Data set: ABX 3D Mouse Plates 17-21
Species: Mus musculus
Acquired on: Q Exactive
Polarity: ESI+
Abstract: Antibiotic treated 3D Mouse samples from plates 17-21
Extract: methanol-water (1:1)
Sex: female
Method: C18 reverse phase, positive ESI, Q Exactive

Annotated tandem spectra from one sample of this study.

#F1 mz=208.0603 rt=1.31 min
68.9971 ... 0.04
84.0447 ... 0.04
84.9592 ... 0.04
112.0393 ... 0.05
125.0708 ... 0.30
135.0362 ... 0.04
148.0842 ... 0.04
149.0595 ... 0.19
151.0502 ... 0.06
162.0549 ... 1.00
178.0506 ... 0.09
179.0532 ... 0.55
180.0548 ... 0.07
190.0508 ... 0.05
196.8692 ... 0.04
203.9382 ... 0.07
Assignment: Ion formula C10H10NO4+; adduct and structure open. (p = 0.94).
Peaks:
  m/z 112.0393 C5H6NO2+
  m/z 149.0595 C9H9O2+
  m/z 162.0549 C9H8NO2+
  m/z 178.0506 C9H8NO3+
  m/z 190.0508 C10H8NO3+

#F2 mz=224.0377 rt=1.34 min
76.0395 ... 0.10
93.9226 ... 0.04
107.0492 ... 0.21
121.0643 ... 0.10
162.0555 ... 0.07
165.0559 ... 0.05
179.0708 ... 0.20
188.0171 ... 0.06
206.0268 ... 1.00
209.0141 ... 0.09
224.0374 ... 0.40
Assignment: Formula only (level 4): C10H9NO3S, [M+H]+.
Peaks:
  m/z 76.0395 C2H6NO2+
  m/z 107.0492 C7H7O+
  m/z 121.0643 C8H9O+
  m/z 162.0555 C9H8NO2+
  m/z 188.0171 C10H6NOS+
  m/z 206.0268 C10H8NO2S+
  m/z 224.0374 C10H10NO3S+ precursor

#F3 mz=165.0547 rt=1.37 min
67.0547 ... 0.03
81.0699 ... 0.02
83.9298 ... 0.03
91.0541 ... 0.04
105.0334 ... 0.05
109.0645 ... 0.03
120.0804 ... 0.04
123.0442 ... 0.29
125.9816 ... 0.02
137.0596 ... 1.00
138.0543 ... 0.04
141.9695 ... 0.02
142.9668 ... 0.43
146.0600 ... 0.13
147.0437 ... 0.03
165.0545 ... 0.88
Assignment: Ion formula C9H9O3+; adduct and structure open. (p = 0.97).
Peaks:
  m/z 91.0541 C7H7+
  m/z 105.0334 C7H5O+
  m/z 123.0442 C7H7O2+
  m/z 137.0596 C8H9O2+
  m/z 165.0545 C9H9O3+ precursor

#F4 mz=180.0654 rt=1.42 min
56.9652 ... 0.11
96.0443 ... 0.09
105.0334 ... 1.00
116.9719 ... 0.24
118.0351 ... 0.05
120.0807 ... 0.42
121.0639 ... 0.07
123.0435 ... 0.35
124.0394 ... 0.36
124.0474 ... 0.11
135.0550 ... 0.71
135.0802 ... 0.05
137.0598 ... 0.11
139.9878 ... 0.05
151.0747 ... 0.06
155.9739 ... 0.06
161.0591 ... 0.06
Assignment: C9H10NO3+; most likely C9H9NO3 as [M+H]+. No structure assigned. (p = 0.92).
Peaks:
  m/z 96.0443 C5H6NO+
  m/z 105.0334 C7H5O+
  m/z 121.0639 C8H9O+
  m/z 123.0435 C7H7O2+
  m/z 124.0394 C6H6NO2+
Possible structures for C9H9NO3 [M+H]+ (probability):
  Hippuric acid, O=C(O)CNC(=O)c1ccccc1 (34%)
  O=C(O)CNC=C1C=CC=CC1=O (4%)
  Erbstatin, O=CNC=Cc1cc(O)ccc1O (3%)
  something else (59%)

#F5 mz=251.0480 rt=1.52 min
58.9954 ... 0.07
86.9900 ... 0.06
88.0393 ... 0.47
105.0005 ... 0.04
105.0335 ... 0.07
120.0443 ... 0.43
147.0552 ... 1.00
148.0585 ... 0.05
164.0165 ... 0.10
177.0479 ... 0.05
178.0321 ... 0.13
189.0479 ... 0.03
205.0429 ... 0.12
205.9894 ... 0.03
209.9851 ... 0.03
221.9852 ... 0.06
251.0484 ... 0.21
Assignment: C11H11N2O3S+; most likely C11H10N2O3S as [M+H]+. No structure assigned. (p = 0.98).
Peaks:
  m/z 58.9954 C2H3S+
  m/z 86.9900 C3H3OS+
  m/z 88.0393 C3H6NO2+
  m/z 105.0005 C3H5O2S+
  m/z 105.0335 C7H5O+
  m/z 120.0443 C7H6NO+
  m/z 147.0552 C8H7N2O+
  m/z 164.0165 C8H6NOS+
  m/z 177.0479 C9H9N2S+
  m/z 178.0321 C9H8NOS+
  m/z 205.0429 C10H9N2OS+
  m/z 251.0484 C11H11N2O3S+ precursor
Possible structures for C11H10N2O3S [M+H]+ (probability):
  O=C(O)C1CSC2(N1)C(=O)Nc1ccccc12 (26%)
  O=C(O)C1CSC2Nc3ccccc3C(=O)N21 (in silico) (9%)
  something else (65%)
